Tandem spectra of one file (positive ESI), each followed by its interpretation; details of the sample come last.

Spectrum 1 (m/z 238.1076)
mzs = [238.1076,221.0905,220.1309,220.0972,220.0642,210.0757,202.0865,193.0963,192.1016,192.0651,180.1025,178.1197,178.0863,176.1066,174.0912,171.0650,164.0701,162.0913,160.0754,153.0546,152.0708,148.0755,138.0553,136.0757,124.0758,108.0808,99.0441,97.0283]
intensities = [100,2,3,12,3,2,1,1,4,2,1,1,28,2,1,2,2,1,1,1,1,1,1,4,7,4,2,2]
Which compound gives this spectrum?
Likely formula C12H15NO4 ([M+H]+, ion C12H16NO4+). Confidence 0.71. tR 1.1 min.
Peaks: 238.1076 precursor; 220.0972 C12H14NO3+ (loss of H2O); 210.0757 C10H12NO4+ (loss of C2H4); 202.0865 C12H12NO2+ (loss of 2 H2O); 192.1016 C11H14NO2+ (loss of CH2O2); 192.0651 C10H10NO3+ (loss of C2H6O); 180.1025 C10H14NO2+ (loss of C2H2O2); 178.0863 C10H12NO2+ (loss of C2H4O2); 176.1066 C11H14NO+ (loss of CH2O3); 174.0912 C11H12NO+ (loss of CH2O2 + H2O); 171.0650 C8H11O4+ (loss of C4H5N); 164.0701 C9H10NO2+ (loss of C3H6O2); 162.0913 C10H12NO+ (loss of C2H4O3); 160.0754 C10H10NO+ (loss of C2H6O3); 152.0708 C8H10NO2+ (loss of C4H6O2); 136.0757 C8H10NO+; 124.0758 C7H10NO+; 108.0808 C7H10N+; 99.0441 C5H7O2+; 97.0283 C5H5O2+

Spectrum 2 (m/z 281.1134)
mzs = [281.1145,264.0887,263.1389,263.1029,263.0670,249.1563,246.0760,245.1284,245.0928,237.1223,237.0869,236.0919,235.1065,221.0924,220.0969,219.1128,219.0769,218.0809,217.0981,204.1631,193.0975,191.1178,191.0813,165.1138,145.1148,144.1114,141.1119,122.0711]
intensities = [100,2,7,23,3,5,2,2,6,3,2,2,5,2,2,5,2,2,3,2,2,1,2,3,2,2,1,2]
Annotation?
Composition C13H17N2O5+; not identified further. Confidence 1.00. tR 1.1 min.
Peaks: 281.1145 precursor; 263.1029 C13H15N2O4+ (loss of H2O); 246.0760 C13H12NO4+ (loss of H2O + NH3); 245.0928 C13H13N2O3+ (loss of 2 H2O); 237.0869 C11H13N2O4+ (loss of C2H4O); 236.0919 C12H14NO4+ (loss of CH3NO); 221.0924 C11H13N2O3+ (loss of C2H4O2); 220.0969 C12H14NO3+ (loss of CH3NO2); 219.1128 C12H15N2O2+ (loss of CH2O3); 219.0769 C11H11N2O3+ (loss of C2H6O2); 218.0809 C12H12NO3+ (loss of CH5NO2); 217.0981 C12H13N2O2+ (loss of CH2O2 + H2O); 193.0975 C10H13N2O2+ (loss of C3H4O3); 191.1178 C11H15N2O+ (loss of C2H2O4); 191.0813 C10H11N2O2+ (loss of C3H6O3)

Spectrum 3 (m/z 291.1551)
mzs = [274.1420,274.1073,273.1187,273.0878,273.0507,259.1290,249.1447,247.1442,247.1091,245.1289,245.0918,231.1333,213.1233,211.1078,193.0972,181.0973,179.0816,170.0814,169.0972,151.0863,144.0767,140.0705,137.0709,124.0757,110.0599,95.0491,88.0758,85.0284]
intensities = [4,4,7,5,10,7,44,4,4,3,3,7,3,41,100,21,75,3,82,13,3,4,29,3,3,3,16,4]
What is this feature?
Likely formula C12H22N2O6 ([M+H]+, ion C12H23N2O6+). Confidence 0.96. tR 1.1 min.
Peaks: 259.1290 C11H19N2O5+ (loss of CH4O); 249.1447 C10H21N2O5+ (loss of C2H2O); 231.1333 C10H19N2O4+ (loss of C2H4O2); 211.1078 C10H15N2O3+ (loss of C2H8O3); 193.0972 C10H13N2O2+ (loss of C2H10O4); 181.0973 C9H13N2O2+; 179.0816 C9H11N2O2+; 169.0972 C8H13N2O2+; 151.0863 C8H11N2O+; 137.0709 C7H9N2O+; 88.0758 C4H10NO+; 85.0284 C4H5O2+

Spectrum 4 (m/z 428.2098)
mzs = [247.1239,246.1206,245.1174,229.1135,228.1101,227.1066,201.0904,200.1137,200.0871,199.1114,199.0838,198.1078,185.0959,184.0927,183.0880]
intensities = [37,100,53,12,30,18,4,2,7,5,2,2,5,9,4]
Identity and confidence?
No confident match or formula. tR 0.9 min.

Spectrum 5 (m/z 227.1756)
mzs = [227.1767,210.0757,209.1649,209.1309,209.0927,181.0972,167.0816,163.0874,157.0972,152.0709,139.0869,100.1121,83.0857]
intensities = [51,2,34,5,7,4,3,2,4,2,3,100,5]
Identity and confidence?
Composition C12H23N2O2+; not identified further. Confidence 1.00. tR 1.0 min.
Peaks: 227.1767 precursor; 209.1649 C12H21N2O+ (loss of H2O); 100.1121 C6H14N+; 83.0857 C6H11+

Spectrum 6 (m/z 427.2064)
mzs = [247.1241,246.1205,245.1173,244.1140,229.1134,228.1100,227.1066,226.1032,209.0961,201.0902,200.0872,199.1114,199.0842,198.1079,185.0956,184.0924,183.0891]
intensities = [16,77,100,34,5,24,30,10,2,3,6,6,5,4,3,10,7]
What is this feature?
Unknown. tR 0.9 min.

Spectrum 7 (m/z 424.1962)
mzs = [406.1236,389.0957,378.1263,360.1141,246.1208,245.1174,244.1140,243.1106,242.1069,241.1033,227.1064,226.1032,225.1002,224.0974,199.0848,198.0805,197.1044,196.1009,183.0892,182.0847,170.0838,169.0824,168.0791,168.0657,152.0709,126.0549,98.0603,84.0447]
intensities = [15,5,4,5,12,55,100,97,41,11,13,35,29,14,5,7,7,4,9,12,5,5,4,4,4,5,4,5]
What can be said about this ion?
Unassigned. tR 1.0 min.

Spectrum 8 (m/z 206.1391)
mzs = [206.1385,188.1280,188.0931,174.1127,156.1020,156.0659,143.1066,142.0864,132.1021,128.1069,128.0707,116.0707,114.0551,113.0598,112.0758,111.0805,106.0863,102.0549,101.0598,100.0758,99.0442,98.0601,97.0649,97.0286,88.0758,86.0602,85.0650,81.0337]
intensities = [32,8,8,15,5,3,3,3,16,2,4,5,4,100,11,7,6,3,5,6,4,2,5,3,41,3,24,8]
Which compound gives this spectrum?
Composition C9H20NO4+; not identified further. Confidence 1.00. tR 0.9 min.
Peaks: 206.1385 precursor; 188.1280 C9H18NO3+ (loss of H2O); 174.1127 C8H16NO3+ (loss of CH4O); 156.1020 C8H14NO2+ (loss of CH6O2); 132.1021 C6H14NO2+ (loss of C3H6O2); 128.0707 C6H10NO2+ (loss of C3H10O2); 116.0707 C5H10NO2+ (loss of C4H10O2); 113.0598 C6H9O2+ (loss of C3H11NO2); 112.0758 C6H10NO+ (loss of C3H10O3); 111.0805 C7H11O+ (loss of C2H9NO3); 106.0863 C4H12NO2+; 101.0598 C5H9O2+; 100.0758 C5H10NO+; 99.0442 C5H7O2+; 97.0649 C6H9O+; 88.0758 C4H10NO+; 85.0650 C5H9O+; 81.0337 C5H5O+

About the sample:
Source given for the study: environmental samples
MS platform: Q Exactive
Material: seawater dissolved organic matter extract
Setting: dark incubation experiment
Extract: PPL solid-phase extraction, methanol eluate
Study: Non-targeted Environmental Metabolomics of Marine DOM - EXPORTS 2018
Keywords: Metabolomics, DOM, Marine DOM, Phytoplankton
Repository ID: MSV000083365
